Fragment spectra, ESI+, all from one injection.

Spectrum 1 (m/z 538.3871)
46.0657 | 4 C2H8N+ / 86.0961 | 5 C5H12N+ / 104.1067 | 81 C5H14NO+ / 137.0948 | 5 C9H13O+ / 184.0724 | 70 C5H15NO4P+ / 279.2318 | 6 C18H31O2+ / 391.3596 | 3 / 467.3887 | 3 / 503.4055 | 4 / 520.3726 | 11 C27H55NO6P+ (H2O lost) / 521.3851 | 4 / 538.3851 | 100 C27H57NO7P+ (precursor)
Interpretation: Fragments are those of a lysophosphatidylcholine. Mass fits LPC 19:0, C27H56NO7P, as [M+H]+. RT 12.0 min.

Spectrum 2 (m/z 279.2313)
41.0383 | 8 C3H5+ / 43.0541 | 12 C3H7+ / 55.0176 | 5 C3H3O+ / 55.0540 | 26 C4H7+ / 57.0702 | 10 C4H9+ / 67.0540 | 100 C5H7+ / 67.0988 | 6 / 69.0694 | 35 C5H9+ / 71.0852 | 8 C5H11+ / 79.0533 | 9 C6H7+ / 81.0694 | 100 C6H9+ (C12H22O2 lost) / 83.0479 | 8 / 83.0844 | 19 C6H11+ (C12H20O2 lost) / 93.0699 | 41 C7H9+ (C11H22O2 lost) / 95.0855 | 70 C7H11+ (C11H20O2 lost) / 97.0645 | 8 C6H9O+ (C12H22O lost) / 97.0984 | 5 / 107.0849 | 10 C8H11+ (C10H20O2 lost) / 109.0630 | 5 / 109.1003 | 40 C8H13+ (C10H18O2 lost) / 121.0996 | 22 / 123.1163 | 23 C9H15+ (C9H16O2 lost) / 131.0810 | 5 / 135.0802 | 7 C9H11O+ (C9H20O lost) / 135.1149 | 18 / 137.1311 | 25 / 145.0982 | 4 / 147.1154 | 5 / 149.1317 | 6 C11H17+ (C7H14O2 lost) / 151.1468 | 6 C11H19+ (C7H12O2 lost) / 163.1108 | 8 C11H15O+ (C7H16O lost) / 163.1490 | 5 / 173.1279 | 6 / 209.1507 | 8 / 261.2141 | 5 / 279.2287 | 17 C18H31O2+ (precursor)
Interpretation: The ion is C18H31O2+. Class: Fatty Acyls. RT 12.1 min.

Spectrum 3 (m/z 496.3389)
46.0653 | 5 C2H8N+ / 97.0191 | 5 / 104.1070 | 100 C5H14NO+ / 184.0732 | 97 C5H15NO4P+ / 184.1268 | 4 / 186.1550 | 5 / 355.7943 | 5 / 413.8030 | 6 / 425.3779 | 5 / 461.3968 | 6 / 478.3327 | 10 / 496.3376 | 58 C24H51NO7P+ (precursor)
Interpretation: lysophosphatidylcholine; LPC 16:0; C24H50NO7P; [M+H]+. RT 12.3 min.

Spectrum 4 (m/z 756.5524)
184.0722 | 79 C5H15NO4P+ / 228.0346 | 4 / 338.1233 | 4 / 396.2373 | 7 / 416.8729 | 5 / 459.2117 | 3 C22H36O8P+ / 597.4817 | 5 C32H70O7P+ (C10H9NO lost) / 598.4797 | 4 C31H69NO7P+ (C11H10O lost) / 620.8406 | 5 / 622.4483 | 5 / 669.4899 | 5 / 683.3010 | 3 / 685.2220 | 4 / 688.4438 | 3 / 697.3944 | 5 / 726.0240 | 8 / 738.3199 | 4 / 756.5482 | 100 C42H79NO8P+ (precursor)
Interpretation: Lipid: PC 34:3 (C42H78NO8P, [M+H]+). RT 12.5 min.

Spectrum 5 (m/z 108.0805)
41.0389 | 9 C3H5+ (C4H5N lost) / 60.0811 | 3 / 65.0394 | 17 C5H5+ (C2H5N lost) / 67.0543 | 21 C5H7+ (C2H3N lost) / 79.0542 | 3 C6H7+ (CH3N lost) / 79.9222 | 2 / 80.0497 | 3 C5H6N+ (C2H4 lost) / 81.0577 | 4 / 81.0709 | 4 / 92.0476 | 4 / 93.0581 | 6 C6H7N+• / 108.0809 | 100 C7H10N+ (precursor)
Interpretation: The ion is C7H10N+. Class: Pyridines and derivatives. RT 12.8 min.

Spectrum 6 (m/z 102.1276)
41.0390 | 14 C3H5+ (C3H11N lost) / 44.0496 | 25 C2H6N+ (C4H10 lost) / 46.0651 | 39 C2H8N+ (C4H8 lost) / 57.0699 | 7 C4H9+ (C2H7N lost) / 57.9353 | 7 / 58.0654 | 100 C3H8N+ (C3H8 lost) / 72.0808 | 19 C4H10N+ (C2H6 lost) / 74.0966 | 51 C4H12N+ (C2H4 lost) / 83.9292 | 11 / 102.1279 | 57 C6H16N+ (precursor)
Interpretation: Likely formula C6H15N ([M+H]+, ion C6H16N+). Class: Organonitrogen compounds. RT 13.3 min.
Candidates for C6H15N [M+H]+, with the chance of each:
0.47 Triethylamine, CCN(CC)CC
0.53 something else

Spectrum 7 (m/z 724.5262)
44.0501 | 7 C2H6N+ / 93.0697 | 4 C7H9+ / 203.1794 | 5 C15H23+ / 269.2255 | 4 C20H29+ / 361.2733 | 100 C23H37O3+ / 362.2753 | 10 / 364.2607 | 57 / 365.2624 | 5 / 583.5079 | 13 C39H67O3+ (C2H8NO4P lost) / 724.5236 | 15 C41H75NO7P+ (precursor)
Interpretation: Likely formula C41H74NO7P ([M+H]+, ion C41H75NO7P+). Class: Glycerophospholipids. RT 13.8 min.

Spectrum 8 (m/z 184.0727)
45.0337 | 6 C2H5O+ (C3H10NO3P lost) / 60.0809 | 19 C3H10N+ (C2H5O4P lost) / 71.0730 | 7 / 86.0965 | 100 C5H12N+ (H3PO4 lost) / 98.9452 | 4 / 98.9841 | 17 H4O4P+ (C5H11N lost) / 124.9992 | 78 C2H6O4P+ (C3H9N lost) / 184.0726 | 24 C5H15NO4P+ (precursor)
Interpretation: The ion is C5H15NO4P+. Possibly formed in the source. RT 14.1 min.

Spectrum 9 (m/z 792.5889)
184.0732 | 100 C5H15NO4P+ / 792.5891 | 99 C46H83NO7P+ (precursor)
Interpretation: Lipid: PC O-38:6 (C46H82NO7P, [M+H]+). RT 14.2 min.

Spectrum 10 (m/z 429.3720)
43.0540 | 19 C3H7+ / 57.0337 | 8 C3H5O+ / 57.0705 | 12 C4H9+ / 71.0848 | 11 C5H11+ / 85.1019 | 10 C6H13+ / 95.0846 | 12 C7H11+ / 97.1021 | 23 / 137.0940 | 13 / 163.1096 | 27 / 165.0903 | 100 C10H13O2+ / 175.1150 | 8 / 177.0889 | 12 / 191.1096 | 5 / 193.1181 | 13 / 205.1242 | 16 / 205.1920 | 6 / 207.1348 | 9 / 207.2033 | 5 / 219.1350 | 5 / 230.1614 | 5 / 233.1463 | 7 / 234.1523 | 9 / 261.1817 | 10 / 289.2177 | 4 / 322.8322 | 5 / 331.2971 | 4 C23H39O+ (C6H10O lost) / 341.0136 | 22 / 347.2899 | 11 / 352.8660 | 12 / 429.3708 | 91 C29H49O2+ (precursor)
Interpretation: The ion is C29H49O2+. RT 14.4 min.

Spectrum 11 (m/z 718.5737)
184.0729 | 100 C5H15NO4P+ / 185.0788 | 5 / 718.5733 | 58 C40H81NO7P+ (precursor)
Interpretation: ether phosphatidylcholine; PC O-32:1; C40H80NO7P; [M+H]+. RT 14.5 min.

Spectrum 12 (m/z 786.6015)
184.0726 | 100 C5H15NO4P+ / 185.0755 | 6 / 786.6002 | 74 C44H85NO8P+ (precursor)
Interpretation: Fragments are those of a phosphatidylcholine. Mass fits PC 36:2, C44H84NO8P, as [M+H]+. RT 15.7 min.

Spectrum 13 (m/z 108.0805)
41.0381 | 5 C3H5+ (C4H5N lost) / 42.0346 | 9 C2H4N+ (C5H6 lost) / 65.0388 | 11 C5H5+ (C2H5N lost) / 67.0537 | 20 C5H7+ (C2H3N lost) / 79.0502 | 3 / 81.0580 | 1 / 92.0492 | 12 C6H6N+ (CH4 lost) / 93.0565 | 8 C6H7N+• / 108.0808 | 100 C7H10N+ (precursor)
Interpretation: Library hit: 2,6-Dimethylpyridine; C7H9N; [M+H]+; c1(C)cccc(C)n1. Ambiguous: 3,5-Dimethylpyridine (Cc1cncc(C)c1) fits too. (Organoheterocyclic compounds > Pyridines and derivatives). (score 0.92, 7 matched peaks). RT 15.7 min.

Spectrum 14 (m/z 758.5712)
184.0731 | 100 C5H15NO4P+ / 207.0358 | 5 / 221.0854 | 7 / 281.0515 | 22 / 295.0988 | 5 / 341.0116 | 4 / 355.0718 | 6 / 429.0921 | 8 / 503.1070 | 16 / 504.1069 | 5 / 758.5703 | 89 C42H81NO8P+ (precursor)
Interpretation: Fragments are those of a phosphatidylcholine. Mass fits PC 34:2, C42H80NO8P, as [M+H]+. RT 16.0 min.

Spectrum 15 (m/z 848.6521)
184.0728 | 80 C5H15NO4P+ / 780.5431 | 15 / 781.5579 | 4 / 819.5787 | 5 / 826.1415 | 4 / 826.6420 | 3 / 848.6490 | 100 C50H91NO7P+ (precursor)
Interpretation: ether phosphatidylcholine; PC O-42:6; C50H90NO7P; [M+H]+. RT 16.2 min.

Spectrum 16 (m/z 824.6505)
184.0724 | 95 C5H15NO4P+ / 824.6514 | 100 C48H91NO7P+ (precursor)
Interpretation: [M+H]+ of PC O-40:4, C48H90NO7P (rule-based lipid annotation). Sum composition; the individual chains are not resolved. RT 16.3 min.

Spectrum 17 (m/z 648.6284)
264.2677 | 100 C18H34N+ / 265.2695 | 6 / 282.2786 | 14 C18H36NO+ / 600.6030 | 4 / 612.6066 | 19 C42H78NO+ (2 H2O lost) / 630.6172 | 92 C42H80NO2+ (H2O lost) / 631.6220 | 13
Interpretation: [M+H]+ of Cer 18:1;O2/24:1, C42H81NO3 (rule-based lipid annotation). RT 16.6 min.

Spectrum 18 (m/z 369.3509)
43.0561 | 6 / 73.0390 | 9 / 81.0707 | 21 C6H9+ / 83.0863 | 38 / 85.1002 | 18 C6H13+ / 93.0684 | 11 / 97.1002 | 12 C7H13+ / 105.0664 | 7 / 107.0863 | 6 / 121.1009 | 26 C9H13+ / 123.1169 | 14 C9H15+ / 133.0994 | 9 / 135.1169 | 34 C10H15+ / 145.1021 | 11 / 147.1161 | 20 C11H15+ / 149.1333 | 29 / 161.1315 | 61 C12H17+ / 175.1486 | 15 C13H19+ (C14H26 lost) / 177.1574 | 12 / 179.1815 | 11 / 189.1625 | 19 C14H21+ (C13H24 lost) / 191.1755 | 16 / 193.1911 | 10 / 201.1632 | 9 C15H21+ (C12H24 lost) / 203.1794 | 22 C15H23+ (C12H22 lost) / 203.8179 | 8 / 205.1954 | 10 C15H25+ (C12H20 lost) / 214.0130 | 9 / 215.1792 | 32 C16H23+ (C11H22 lost) / 229.1924 | 15 / 231.2118 | 8 / 233.2274 | 15 / 247.2389 | 19 / 259.2413 | 10 C19H31+ (C8H14 lost) / 273.2549 | 8 / 369.3508 | 100 C27H45+ (precursor)
Interpretation: The ion is C27H45+. Class: Steroids and steroid derivatives. RT 16.8 min.

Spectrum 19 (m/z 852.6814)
184.0724 | 57 C5H15NO4P+ / 185.0767 | 11 / 226.9457 | 2 / 589.4901 | 2 / 652.5438 | 3 C39H75NO4P+ / 784.5782 | 3 / 852.6812 | 100 C50H95NO7P+ (precursor)
Interpretation: Lipid: PC O-42:4 (C50H94NO7P, [M+H]+). RT 18.0 min.

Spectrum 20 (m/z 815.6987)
184.0729 | 100 C5H15NO4P+ / 815.6979 | 42 C47H96N2O6P+ (precursor)
Interpretation: Lipid: SM 42:1;O2 (C47H95N2O6P, [M+H]+). RT 18.1 min.

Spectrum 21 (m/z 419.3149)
43.0549 | 35 C3H7+ / 46.0662 | 5 / 57.0332 | 6 C3H5O+ / 57.0701 | 74 C4H9+ / 71.0859 | 100 C5H11+ / 85.1015 | 18 C6H13+ / 127.1469 | 13 C9H19+ / 149.0227 | 98 C8H5O3+ / 209.8665 | 5 / 300.2651 | 7 / 355.8193 | 6 / 368.8051 | 5
Interpretation: Likely formula C26H42O4 ([M+H]+, ion C26H43O4+). Class: Benzene and substituted derivatives. RT 18.2 min.
Candidates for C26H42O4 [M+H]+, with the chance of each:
0.30 Diisononyl phthalate, CC(C)CCCCCCOC(=O)c1ccccc1C(=O)OCCCCCCC(C)C
0.08 Bis(3,5,5-trimethylhexyl) phthalate, CC(CCOC(=O)c1ccccc1C(=O)OCCC(C)CC(C)(C)C)CC(C)(C)C
0.62 something else

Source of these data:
Organism: Homo sapiens
Instrument: 6545 Q-TOF LC/MS
Dose: 5 uL injection
Method: reversed-phase LC
Study: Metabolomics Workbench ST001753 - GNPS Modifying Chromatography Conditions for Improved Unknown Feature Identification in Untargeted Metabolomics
